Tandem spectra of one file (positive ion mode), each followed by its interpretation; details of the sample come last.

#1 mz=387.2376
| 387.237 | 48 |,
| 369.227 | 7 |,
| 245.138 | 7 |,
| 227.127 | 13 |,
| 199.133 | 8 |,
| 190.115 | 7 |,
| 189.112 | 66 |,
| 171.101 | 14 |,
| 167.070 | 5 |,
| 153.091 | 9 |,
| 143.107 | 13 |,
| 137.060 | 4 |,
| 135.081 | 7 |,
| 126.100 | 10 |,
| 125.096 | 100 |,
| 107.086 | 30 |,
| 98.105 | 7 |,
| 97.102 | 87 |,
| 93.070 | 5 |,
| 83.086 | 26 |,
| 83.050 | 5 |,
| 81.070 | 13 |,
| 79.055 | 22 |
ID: The ion is C20H35O7+. RT = 3.8 min.
Peak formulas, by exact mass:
  79.055 = C6H7+
  81.070 = C6H9+
  83.050 = C5H7O+
  83.086 = C6H11+
  93.070 = C7H9+
  97.102 = C7H13+
  107.086 = C8H11+
  137.060 = C8H9O2+
  143.107 = C8H15O2+
  167.070 = C9H11O3+
  171.101 = C9H15O3+
  189.112 = C9H17O4+
  199.133 = C11H19O3+
  227.127 = C12H19O4+
  245.138 = C12H21O5+
  369.227 = C20H33O6+ (loss of H2O)
  387.237 = precursor

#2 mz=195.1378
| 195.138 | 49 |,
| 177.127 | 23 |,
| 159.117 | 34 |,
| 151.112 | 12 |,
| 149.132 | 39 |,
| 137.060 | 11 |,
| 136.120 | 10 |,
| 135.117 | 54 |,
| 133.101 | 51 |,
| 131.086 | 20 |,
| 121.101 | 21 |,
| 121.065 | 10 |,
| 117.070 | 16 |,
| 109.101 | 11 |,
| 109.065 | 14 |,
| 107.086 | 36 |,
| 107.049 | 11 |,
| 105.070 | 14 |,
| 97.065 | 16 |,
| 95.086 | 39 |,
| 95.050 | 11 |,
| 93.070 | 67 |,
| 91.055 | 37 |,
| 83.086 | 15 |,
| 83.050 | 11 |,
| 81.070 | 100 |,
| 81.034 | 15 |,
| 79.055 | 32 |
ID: The ion is C12H19O2+. RT = 3.8 min.
Peak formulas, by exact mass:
  79.055 = C6H7+
  81.034 = C5H5O+
  81.070 = C6H9+
  83.050 = C5H7O+
  83.086 = C6H11+
  91.055 = C7H7+
  93.070 = C7H9+
  95.050 = C6H7O+
  95.086 = C7H11+
  97.065 = C6H9O+ (loss of C6H10O)
  105.070 = C8H9+ (loss of C4H10O2)
  107.049 = C7H7O+ (loss of C5H12O)
  107.086 = C8H11+ (loss of C4H8O2)
  109.065 = C7H9O+ (loss of C5H10O)
  109.101 = C8H13+ (loss of C4H6O2)
  117.070 = C9H9+ (loss of C3H10O2)
  121.065 = C8H9O+ (loss of C4H10O)
  131.086 = C10H11+ (loss of C2H8O2)
  135.117 = C10H15+ (loss of C2H4O2)
  137.060 = C8H9O2+ (loss of C4H10)
  149.132 = C11H17+ (loss of CH2O2)
  151.112 = C10H15O+ (loss of C2H4O)
  159.117 = C12H15+ (loss of 2 H2O)
  177.127 = C12H17O+ (loss of H2O)
  195.138 = precursor

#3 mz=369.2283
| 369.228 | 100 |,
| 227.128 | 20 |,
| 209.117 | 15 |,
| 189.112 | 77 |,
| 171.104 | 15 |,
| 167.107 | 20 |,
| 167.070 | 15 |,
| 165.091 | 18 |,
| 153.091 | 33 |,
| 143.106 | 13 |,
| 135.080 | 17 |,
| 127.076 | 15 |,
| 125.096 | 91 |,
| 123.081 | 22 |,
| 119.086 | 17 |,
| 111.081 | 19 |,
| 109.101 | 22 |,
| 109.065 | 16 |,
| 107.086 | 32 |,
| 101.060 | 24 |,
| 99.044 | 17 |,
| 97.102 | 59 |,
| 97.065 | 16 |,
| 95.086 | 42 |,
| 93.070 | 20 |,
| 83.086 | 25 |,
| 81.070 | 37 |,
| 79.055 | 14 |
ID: The ion is C20H33O6+. RT = 3.8 min.
Peak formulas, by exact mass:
  79.055 = C6H7+
  81.070 = C6H9+
  83.086 = C6H11+
  93.070 = C7H9+
  95.086 = C7H11+
  97.065 = C6H9O+
  97.102 = C7H13+
  99.044 = C5H7O2+
  101.060 = C5H9O2+
  107.086 = C8H11+
  109.065 = C7H9O+
  109.101 = C8H13+
  111.081 = C7H11O+
  119.086 = C9H11+
  127.076 = C7H11O2+
  143.106 = C8H15O2+
  165.091 = C10H13O2+
  167.070 = C9H11O3+
  167.107 = C10H15O2+
  189.112 = C9H17O4+
  209.117 = C12H17O3+
  227.128 = C12H19O4+
  369.228 = precursor

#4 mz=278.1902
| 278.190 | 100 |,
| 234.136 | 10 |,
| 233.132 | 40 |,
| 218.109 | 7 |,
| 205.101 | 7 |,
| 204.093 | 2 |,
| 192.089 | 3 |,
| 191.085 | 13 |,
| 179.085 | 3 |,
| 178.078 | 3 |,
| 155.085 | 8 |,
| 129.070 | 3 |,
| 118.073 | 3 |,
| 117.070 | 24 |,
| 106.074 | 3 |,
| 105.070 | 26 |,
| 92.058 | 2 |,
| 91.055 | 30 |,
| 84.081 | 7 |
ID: The ion is C20H24N+. Class: Dibenzocycloheptenes. RT = 3.8 min.
Peak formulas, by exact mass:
  84.081 = C5H10N+
  91.055 = C7H7+
  105.070 = C8H9+
  117.070 = C9H9+
  129.070 = C10H9+
  155.085 = C12H11+
  179.085 = C14H11+ (loss of C6H13N)
  191.085 = C15H11+ (loss of C5H13N)
  205.101 = C16H13+ (loss of C4H11N)
  218.109 = C17H14+•
  233.132 = C18H17+ (loss of C2H7N)
  278.190 = precursor

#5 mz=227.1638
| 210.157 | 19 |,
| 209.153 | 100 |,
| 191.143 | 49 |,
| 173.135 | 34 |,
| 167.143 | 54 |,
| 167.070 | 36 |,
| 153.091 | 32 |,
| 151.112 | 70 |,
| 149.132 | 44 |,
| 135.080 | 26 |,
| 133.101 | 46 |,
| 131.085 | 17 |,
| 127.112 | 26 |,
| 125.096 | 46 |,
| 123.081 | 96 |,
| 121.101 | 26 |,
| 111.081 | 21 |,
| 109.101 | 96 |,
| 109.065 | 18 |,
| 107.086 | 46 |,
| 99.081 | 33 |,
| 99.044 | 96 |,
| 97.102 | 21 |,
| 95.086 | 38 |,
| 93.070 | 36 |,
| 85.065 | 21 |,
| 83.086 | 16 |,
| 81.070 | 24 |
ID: The ion is C13H23O3+. RT = 3.9 min.
Peak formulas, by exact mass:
  81.070 = C6H9+
  83.086 = C6H11+
  85.065 = C5H9O+
  93.070 = C7H9+
  95.086 = C7H11+
  97.102 = C7H13+
  99.044 = C5H7O2+
  99.081 = C6H11O+
  107.086 = C8H11+
  109.065 = C7H9O+
  109.101 = C8H13+
  111.081 = C7H11O+
  127.112 = C8H15O+
  131.085 = C10H11+ (loss of C3H12O3)
  149.132 = C11H17+ (loss of C2H6O3)
  151.112 = C10H15O+ (loss of C3H8O2)
  167.143 = C11H19O+ (loss of C2H4O2)
  191.143 = C13H19O+ (loss of 2 H2O)
  209.153 = C13H21O2+ (loss of H2O)

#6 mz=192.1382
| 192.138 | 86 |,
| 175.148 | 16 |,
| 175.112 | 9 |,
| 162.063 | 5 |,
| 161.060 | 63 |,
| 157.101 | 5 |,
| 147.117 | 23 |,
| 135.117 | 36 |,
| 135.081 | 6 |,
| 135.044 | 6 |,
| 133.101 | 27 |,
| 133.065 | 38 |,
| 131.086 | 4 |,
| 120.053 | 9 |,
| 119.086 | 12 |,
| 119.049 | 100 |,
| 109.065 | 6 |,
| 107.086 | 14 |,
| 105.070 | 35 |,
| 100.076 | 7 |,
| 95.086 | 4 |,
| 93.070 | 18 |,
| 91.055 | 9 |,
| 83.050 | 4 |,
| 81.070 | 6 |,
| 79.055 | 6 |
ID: The ion is C12H18NO+. RT = 3.9 min.
Peak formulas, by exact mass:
  79.055 = C6H7+
  81.070 = C6H9+
  83.050 = C5H7O+
  91.055 = C7H7+
  93.070 = C7H9+ (loss of C5H9NO)
  95.086 = C7H11+ (loss of C5H7NO)
  100.076 = C5H10NO+ (loss of C7H8)
  105.070 = C8H9+ (loss of C4H9NO)
  107.086 = C8H11+ (loss of C4H7NO)
  109.065 = C7H9O+ (loss of C5H9N)
  119.049 = C8H7O+ (loss of C4H11N)
  119.086 = C9H11+ (loss of C3H7NO)
  131.086 = C10H11+ (loss of C2H7NO)
  133.065 = C9H9O+ (loss of C3H9N)
  135.117 = C10H15+ (loss of C2H3NO)
  147.117 = C11H15+ (loss of CH3NO)
  157.101 = C12H13+ (loss of H2O + NH3)
  175.112 = C12H15O+ (loss of NH3)
  192.138 = precursor

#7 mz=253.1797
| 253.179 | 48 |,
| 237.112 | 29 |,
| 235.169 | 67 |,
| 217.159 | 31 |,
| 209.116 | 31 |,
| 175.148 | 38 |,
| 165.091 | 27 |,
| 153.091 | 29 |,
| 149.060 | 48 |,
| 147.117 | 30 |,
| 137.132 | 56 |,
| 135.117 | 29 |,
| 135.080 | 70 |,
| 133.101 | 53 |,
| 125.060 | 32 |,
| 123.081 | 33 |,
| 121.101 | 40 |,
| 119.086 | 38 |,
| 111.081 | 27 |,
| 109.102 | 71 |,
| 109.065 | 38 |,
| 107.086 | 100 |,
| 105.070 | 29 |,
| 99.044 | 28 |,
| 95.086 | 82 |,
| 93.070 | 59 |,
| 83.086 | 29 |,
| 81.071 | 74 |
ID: C15H25O3+; most likely C15H24O3 as [M+H]+. No structure assigned. RT = 4.0 min.
Peak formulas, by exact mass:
  81.071 = C6H9+
  83.086 = C6H11+
  93.070 = C7H9+
  95.086 = C7H11+
  99.044 = C5H7O2+
  105.070 = C8H9+
  107.086 = C8H11+
  109.065 = C7H9O+
  109.102 = C8H13+
  111.081 = C7H11O+
  119.086 = C9H11+
  125.060 = C7H9O2+
  135.117 = C10H15+
  137.132 = C10H17+
  147.117 = C11H15+
  165.091 = C10H13O2+ (loss of C5H12O)
  175.148 = C13H19+ (loss of C2H6O3)
  209.116 = C12H17O3+ (loss of C3H8)
  217.159 = C15H21O+ (loss of 2 H2O)
  235.169 = C15H23O2+ (loss of H2O)
  253.179 = precursor

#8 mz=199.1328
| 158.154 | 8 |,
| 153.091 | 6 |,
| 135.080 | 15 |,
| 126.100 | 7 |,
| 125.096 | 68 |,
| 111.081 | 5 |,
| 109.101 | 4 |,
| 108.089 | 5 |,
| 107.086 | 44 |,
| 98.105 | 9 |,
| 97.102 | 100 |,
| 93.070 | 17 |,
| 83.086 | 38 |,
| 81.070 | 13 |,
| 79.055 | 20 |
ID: The ion is C11H19O3+. RT = 4.0 min.
Peak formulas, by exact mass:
  79.055 = C6H7+
  81.070 = C6H9+
  83.086 = C6H11+
  93.070 = C7H9+
  97.102 = C7H13+
  107.086 = C8H11+ (loss of C3H8O3)
  109.101 = C8H13+ (loss of C3H6O3)
  111.081 = C7H11O+ (loss of C4H8O2)

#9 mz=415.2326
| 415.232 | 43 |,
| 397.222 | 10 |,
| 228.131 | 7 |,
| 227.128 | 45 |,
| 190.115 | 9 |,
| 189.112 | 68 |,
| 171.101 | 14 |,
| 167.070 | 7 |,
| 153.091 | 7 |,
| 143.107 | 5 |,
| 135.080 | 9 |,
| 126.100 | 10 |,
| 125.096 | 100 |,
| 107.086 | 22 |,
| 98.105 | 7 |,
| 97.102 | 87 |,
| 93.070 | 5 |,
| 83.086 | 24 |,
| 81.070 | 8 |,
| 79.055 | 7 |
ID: The ion is C21H35O8+. RT = 4.0 min.
Peak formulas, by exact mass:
  79.055 = C6H7+
  81.070 = C6H9+
  83.086 = C6H11+
  93.070 = C7H9+
  97.102 = C7H13+
  107.086 = C8H11+
  143.107 = C8H15O2+
  167.070 = C9H11O3+
  171.101 = C9H15O3+
  189.112 = C9H17O4+
  227.128 = C12H19O4+
  397.222 = C21H33O7+ (loss of H2O)
  415.232 = precursor

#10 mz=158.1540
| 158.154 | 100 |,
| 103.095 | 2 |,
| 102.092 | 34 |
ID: C9H20NO+; most likely C9H19NO as [M+H]+. No structure assigned. RT = 4.0 min.
Peak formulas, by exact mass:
  102.092 = C5H12NO+ (loss of C4H8)
  158.154 = precursor

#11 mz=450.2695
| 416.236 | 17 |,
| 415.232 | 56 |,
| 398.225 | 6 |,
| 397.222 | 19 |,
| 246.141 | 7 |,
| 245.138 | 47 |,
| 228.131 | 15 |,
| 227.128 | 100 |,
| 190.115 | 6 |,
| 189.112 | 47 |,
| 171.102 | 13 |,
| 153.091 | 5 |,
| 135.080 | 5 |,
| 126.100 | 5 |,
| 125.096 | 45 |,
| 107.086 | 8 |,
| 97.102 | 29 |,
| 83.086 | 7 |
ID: Ion formula probably C21H40NO9+. RT = 4.1 min.
Peak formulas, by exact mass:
  83.086 = C6H11+
  97.102 = C7H13+
  107.086 = C8H11+
  171.102 = C9H15O3+
  189.112 = C9H17O4+
  227.128 = C12H19O4+
  245.138 = C12H21O5+
  397.222 = C21H33O7+ (loss of 2 H2O + NH3)
  415.232 = C21H35O8+ (loss of H2O + NH3)

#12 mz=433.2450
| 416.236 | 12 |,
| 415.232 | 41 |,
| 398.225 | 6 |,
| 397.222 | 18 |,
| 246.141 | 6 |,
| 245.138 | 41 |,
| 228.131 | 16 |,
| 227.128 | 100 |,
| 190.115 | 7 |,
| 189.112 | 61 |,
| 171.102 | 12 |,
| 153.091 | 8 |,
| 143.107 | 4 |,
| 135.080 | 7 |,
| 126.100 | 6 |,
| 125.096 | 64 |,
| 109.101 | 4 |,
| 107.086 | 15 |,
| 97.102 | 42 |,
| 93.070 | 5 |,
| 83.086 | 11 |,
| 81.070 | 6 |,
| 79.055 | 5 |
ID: Ion formula probably C21H37O9+. RT = 4.1 min.
Peak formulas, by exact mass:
  79.055 = C6H7+
  81.070 = C6H9+
  83.086 = C6H11+
  93.070 = C7H9+
  97.102 = C7H13+
  107.086 = C8H11+
  109.101 = C8H13+
  143.107 = C8H15O2+
  171.102 = C9H15O3+
  189.112 = C9H17O4+
  227.128 = C12H19O4+
  245.138 = C12H21O5+
  397.222 = C21H33O7+ (loss of 2 H2O)
  415.232 = C21H35O8+ (loss of H2O)

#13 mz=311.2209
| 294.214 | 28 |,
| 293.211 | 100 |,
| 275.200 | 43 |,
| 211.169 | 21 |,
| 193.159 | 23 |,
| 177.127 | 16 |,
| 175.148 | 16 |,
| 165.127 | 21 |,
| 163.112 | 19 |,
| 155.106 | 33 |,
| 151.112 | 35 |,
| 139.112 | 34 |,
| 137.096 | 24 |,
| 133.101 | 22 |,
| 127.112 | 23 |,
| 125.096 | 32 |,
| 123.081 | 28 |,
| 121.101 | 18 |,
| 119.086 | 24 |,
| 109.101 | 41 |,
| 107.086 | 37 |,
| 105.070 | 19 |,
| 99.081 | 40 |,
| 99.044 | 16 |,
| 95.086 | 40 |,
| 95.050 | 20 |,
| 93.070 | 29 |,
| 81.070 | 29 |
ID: The ion is C18H31O4+. RT = 4.1 min.
Peak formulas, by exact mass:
  81.070 = C6H9+
  93.070 = C7H9+
  95.050 = C6H7O+
  95.086 = C7H11+
  99.044 = C5H7O2+
  99.081 = C6H11O+
  105.070 = C8H9+
  107.086 = C8H11+
  109.101 = C8H13+
  119.086 = C9H11+
  127.112 = C8H15O+
  137.096 = C9H13O+
  139.112 = C9H15O+
  151.112 = C10H15O+
  155.106 = C9H15O2+
  163.112 = C11H15O+
  165.127 = C11H17O+
  175.148 = C13H19+
  177.127 = C12H17O+
  193.159 = C13H21O+
  211.169 = C13H23O2+
  275.200 = C18H27O2+ (loss of 2 H2O)
  293.211 = C18H29O3+ (loss of H2O)

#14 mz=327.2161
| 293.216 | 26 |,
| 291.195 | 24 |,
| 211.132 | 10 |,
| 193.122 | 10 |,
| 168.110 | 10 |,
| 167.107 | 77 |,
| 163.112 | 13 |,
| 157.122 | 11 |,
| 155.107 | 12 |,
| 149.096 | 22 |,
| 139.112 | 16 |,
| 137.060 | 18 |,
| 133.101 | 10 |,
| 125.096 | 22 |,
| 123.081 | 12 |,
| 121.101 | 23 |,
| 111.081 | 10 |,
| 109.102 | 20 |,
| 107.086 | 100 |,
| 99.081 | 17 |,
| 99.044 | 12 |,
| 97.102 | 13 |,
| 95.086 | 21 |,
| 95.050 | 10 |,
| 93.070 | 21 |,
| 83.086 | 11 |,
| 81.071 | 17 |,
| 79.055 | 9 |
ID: C18H31O5+; most likely C18H30O5 as [M+H]+. No structure assigned. RT = 4.1 min.
Peak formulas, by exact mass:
  79.055 = C6H7+
  81.071 = C6H9+
  83.086 = C6H11+
  93.070 = C7H9+
  95.050 = C6H7O+
  95.086 = C7H11+
  97.102 = C7H13+
  99.044 = C5H7O2+
  99.081 = C6H11O+
  107.086 = C8H11+
  109.102 = C8H13+
  111.081 = C7H11O+
  137.060 = C8H9O2+
  139.112 = C9H15O+
  155.107 = C9H15O2+
  157.122 = C9H17O2+
  163.112 = C11H15O+
  167.107 = C10H15O2+
  193.122 = C12H17O2+
  211.132 = C12H19O3+
  291.195 = C18H27O3+ (loss of 2 H2O)

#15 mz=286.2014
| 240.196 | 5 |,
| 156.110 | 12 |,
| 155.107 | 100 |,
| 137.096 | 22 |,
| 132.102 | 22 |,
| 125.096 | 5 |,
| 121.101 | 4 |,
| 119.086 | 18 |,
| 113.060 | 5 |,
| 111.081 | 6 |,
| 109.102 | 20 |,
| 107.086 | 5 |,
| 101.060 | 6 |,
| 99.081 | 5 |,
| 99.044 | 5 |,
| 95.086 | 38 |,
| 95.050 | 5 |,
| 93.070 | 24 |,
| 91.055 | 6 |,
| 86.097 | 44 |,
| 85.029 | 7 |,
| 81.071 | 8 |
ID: The ion is C15H28NO4+. Class: Carboxylic acids and derivatives. RT = 4.2 min.
Peak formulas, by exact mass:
  81.071 = C6H9+
  85.029 = C4H5O2+
  86.097 = C5H12N+
  91.055 = C7H7+
  93.070 = C7H9+
  95.050 = C6H7O+
  95.086 = C7H11+
  99.044 = C5H7O2+
  99.081 = C6H11O+
  101.060 = C5H9O2+
  107.086 = C8H11+
  109.102 = C8H13+
  111.081 = C7H11O+
  113.060 = C6H9O2+
  119.086 = C9H11+
  132.102 = C6H14NO2+
  137.096 = C9H13O+
  155.107 = C9H15O2+
  240.196 = C14H26NO2+ (loss of CH2O2)

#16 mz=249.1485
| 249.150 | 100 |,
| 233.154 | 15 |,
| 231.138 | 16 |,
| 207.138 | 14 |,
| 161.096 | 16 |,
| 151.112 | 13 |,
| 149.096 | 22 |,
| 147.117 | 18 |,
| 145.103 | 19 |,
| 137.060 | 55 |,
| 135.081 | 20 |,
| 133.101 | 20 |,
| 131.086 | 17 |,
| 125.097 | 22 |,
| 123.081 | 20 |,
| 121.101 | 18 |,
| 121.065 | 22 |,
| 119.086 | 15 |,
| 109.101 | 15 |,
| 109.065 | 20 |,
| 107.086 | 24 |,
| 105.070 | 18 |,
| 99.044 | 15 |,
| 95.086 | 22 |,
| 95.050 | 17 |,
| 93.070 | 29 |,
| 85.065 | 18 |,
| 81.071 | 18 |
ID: The ion is C15H21O3+. RT = 4.2 min.
Peak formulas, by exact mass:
  81.071 = C6H9+
  85.065 = C5H9O+
  93.070 = C7H9+
  95.050 = C6H7O+
  95.086 = C7H11+
  99.044 = C5H7O2+
  105.070 = C8H9+
  107.086 = C8H11+
  109.065 = C7H9O+
  109.101 = C8H13+
  119.086 = C9H11+
  121.065 = C8H9O+
  131.086 = C10H11+
  137.060 = C8H9O2+
  147.117 = C11H15+
  151.112 = C10H15O+ (loss of C5H6O2)
  161.096 = C11H13O+ (loss of C4H8O2)
  207.138 = C13H19O2+ (loss of C2H2O)
  231.138 = C15H19O2+ (loss of H2O)
  249.150 = precursor

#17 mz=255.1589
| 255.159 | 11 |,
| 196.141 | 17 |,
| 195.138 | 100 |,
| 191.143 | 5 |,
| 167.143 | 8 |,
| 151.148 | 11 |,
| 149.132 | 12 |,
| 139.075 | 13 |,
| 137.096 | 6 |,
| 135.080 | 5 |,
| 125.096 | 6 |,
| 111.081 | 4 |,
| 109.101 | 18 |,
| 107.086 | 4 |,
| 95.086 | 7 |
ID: The ion is C14H23O4+. RT = 4.2 min.
Peak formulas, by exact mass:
  95.086 = C7H11+
  107.086 = C8H11+
  109.101 = C8H13+
  111.081 = C7H11O+
  137.096 = C9H13O+
  139.075 = C8H11O2+
  149.132 = C11H17+
  151.148 = C11H19+
  167.143 = C11H19O+ (loss of C3H4O3)
  191.143 = C13H19O+ (loss of CH2O2 + H2O)
  195.138 = C12H19O2+ (loss of C2H4O2)
  255.159 = precursor

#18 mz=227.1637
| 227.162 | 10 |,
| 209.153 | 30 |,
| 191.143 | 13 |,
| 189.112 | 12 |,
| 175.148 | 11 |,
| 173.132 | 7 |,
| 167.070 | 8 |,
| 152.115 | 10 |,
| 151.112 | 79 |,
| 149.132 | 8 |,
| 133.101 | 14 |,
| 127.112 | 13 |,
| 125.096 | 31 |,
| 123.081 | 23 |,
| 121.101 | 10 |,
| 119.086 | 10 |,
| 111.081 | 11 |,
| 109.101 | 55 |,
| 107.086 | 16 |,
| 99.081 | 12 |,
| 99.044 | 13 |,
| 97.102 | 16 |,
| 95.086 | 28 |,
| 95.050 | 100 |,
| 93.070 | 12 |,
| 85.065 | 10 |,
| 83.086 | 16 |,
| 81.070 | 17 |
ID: The ion is C13H23O3+. RT = 4.2 min.
Peak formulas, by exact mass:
  81.070 = C6H9+
  83.086 = C6H11+
  85.065 = C5H9O+
  93.070 = C7H9+
  95.050 = C6H7O+
  95.086 = C7H11+
  97.102 = C7H13+
  99.044 = C5H7O2+
  99.081 = C6H11O+
  107.086 = C8H11+
  109.101 = C8H13+
  111.081 = C7H11O+
  119.086 = C9H11+
  127.112 = C8H15O+
  149.132 = C11H17+ (loss of C2H6O3)
  151.112 = C10H15O+ (loss of C3H8O2)
  173.132 = C13H17+ (loss of 3 H2O)
  191.143 = C13H19O+ (loss of 2 H2O)
  209.153 = C13H21O2+ (loss of H2O)
  227.162 = precursor

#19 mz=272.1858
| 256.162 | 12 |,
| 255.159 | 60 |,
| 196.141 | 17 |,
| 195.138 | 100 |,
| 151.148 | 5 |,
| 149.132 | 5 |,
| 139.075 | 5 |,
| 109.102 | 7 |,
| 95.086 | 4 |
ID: The ion is C14H26NO4+. RT = 4.2 min.
Peak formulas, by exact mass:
  95.086 = C7H11+
  109.102 = C8H13+
  139.075 = C8H11O2+
  149.132 = C11H17+
  151.148 = C11H19+
  195.138 = C12H19O2+ (loss of C2H7NO2)
  255.159 = C14H23O4+ (loss of NH3)

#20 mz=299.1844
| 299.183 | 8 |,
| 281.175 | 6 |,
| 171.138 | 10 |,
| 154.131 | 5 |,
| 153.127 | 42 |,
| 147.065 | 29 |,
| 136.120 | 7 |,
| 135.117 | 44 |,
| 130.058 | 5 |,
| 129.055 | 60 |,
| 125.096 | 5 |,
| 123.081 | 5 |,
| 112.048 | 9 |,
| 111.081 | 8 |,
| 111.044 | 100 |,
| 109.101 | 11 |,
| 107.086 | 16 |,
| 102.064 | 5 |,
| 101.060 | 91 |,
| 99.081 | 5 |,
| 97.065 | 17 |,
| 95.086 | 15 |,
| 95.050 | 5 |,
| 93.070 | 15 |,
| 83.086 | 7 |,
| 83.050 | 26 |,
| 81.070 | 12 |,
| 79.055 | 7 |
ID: The ion is C16H27O5+. RT = 4.3 min.
Peak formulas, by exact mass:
  79.055 = C6H7+
  81.070 = C6H9+
  83.050 = C5H7O+
  83.086 = C6H11+
  93.070 = C7H9+
  95.050 = C6H7O+
  95.086 = C7H11+
  97.065 = C6H9O+
  99.081 = C6H11O+
  101.060 = C5H9O2+
  107.086 = C8H11+
  109.101 = C8H13+
  111.044 = C6H7O2+
  111.081 = C7H11O+
  129.055 = C6H9O3+
  135.117 = C10H15+
  147.065 = C6H11O4+
  153.127 = C10H17O+
  171.138 = C10H19O2+
  281.175 = C16H25O4+ (loss of H2O)
  299.183 = precursor

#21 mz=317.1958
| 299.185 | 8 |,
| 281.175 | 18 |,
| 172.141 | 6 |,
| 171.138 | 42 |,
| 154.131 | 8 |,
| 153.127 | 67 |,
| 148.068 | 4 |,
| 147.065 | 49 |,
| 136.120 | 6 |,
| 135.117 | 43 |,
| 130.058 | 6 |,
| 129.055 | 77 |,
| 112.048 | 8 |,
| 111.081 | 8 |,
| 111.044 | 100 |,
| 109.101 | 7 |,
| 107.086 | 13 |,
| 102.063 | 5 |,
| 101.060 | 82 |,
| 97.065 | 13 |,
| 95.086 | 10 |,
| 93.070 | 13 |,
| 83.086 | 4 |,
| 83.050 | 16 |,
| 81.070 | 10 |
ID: C16H29O6+; most likely C16H28O6 as [M+H]+. No structure assigned. RT = 4.3 min.
Peak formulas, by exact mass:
  81.070 = C6H9+
  83.050 = C5H7O+
  83.086 = C6H11+
  93.070 = C7H9+
  95.086 = C7H11+
  97.065 = C6H9O+
  101.060 = C5H9O2+
  107.086 = C8H11+
  109.101 = C8H13+
  111.044 = C6H7O2+
  111.081 = C7H11O+
  129.055 = C6H9O3+
  135.117 = C10H15+
  147.065 = C6H11O4+
  153.127 = C10H17O+
  171.138 = C10H19O2+
  281.175 = C16H25O4+ (loss of 2 H2O)
  299.185 = C16H27O5+ (loss of H2O)

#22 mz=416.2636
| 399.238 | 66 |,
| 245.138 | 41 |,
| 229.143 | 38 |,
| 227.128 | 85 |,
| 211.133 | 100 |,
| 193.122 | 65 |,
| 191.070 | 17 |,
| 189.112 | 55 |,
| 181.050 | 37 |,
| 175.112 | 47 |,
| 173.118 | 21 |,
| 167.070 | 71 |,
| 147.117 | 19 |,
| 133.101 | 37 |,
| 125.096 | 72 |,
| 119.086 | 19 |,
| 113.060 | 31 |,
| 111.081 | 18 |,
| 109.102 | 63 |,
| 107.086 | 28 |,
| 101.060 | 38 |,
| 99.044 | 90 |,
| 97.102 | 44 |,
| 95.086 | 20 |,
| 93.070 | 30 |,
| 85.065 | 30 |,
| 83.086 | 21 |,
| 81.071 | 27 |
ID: C21H38NO7+; most likely C21H34O7 as [M+NH4]+. No structure assigned. RT = 4.3 min.
Peak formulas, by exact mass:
  81.071 = C6H9+
  83.086 = C6H11+
  85.065 = C5H9O+
  93.070 = C7H9+
  95.086 = C7H11+
  97.102 = C7H13+
  99.044 = C5H7O2+
  101.060 = C5H9O2+
  107.086 = C8H11+
  109.102 = C8H13+
  111.081 = C7H11O+
  113.060 = C6H9O2+
  119.086 = C9H11+
  147.117 = C11H15+
  167.070 = C9H11O3+
  173.118 = C9H17O3+
  175.112 = C12H15O+
  181.050 = C9H9O4+
  189.112 = C9H17O4+
  191.070 = C11H11O3+
  193.122 = C12H17O2+
  211.133 = C12H19O3+
  227.128 = C12H19O4+
  229.143 = C12H21O4+
  245.138 = C12H21O5+
  399.238 = C21H35O7+ (loss of NH3)

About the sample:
Listed for the study as a whole: Homo sapiens, environmental samples
Instrument: Orbitrap (Q-Exactive)
Preparation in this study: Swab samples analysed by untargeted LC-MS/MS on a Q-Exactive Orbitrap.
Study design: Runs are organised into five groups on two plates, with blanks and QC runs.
Material: swab
Accession: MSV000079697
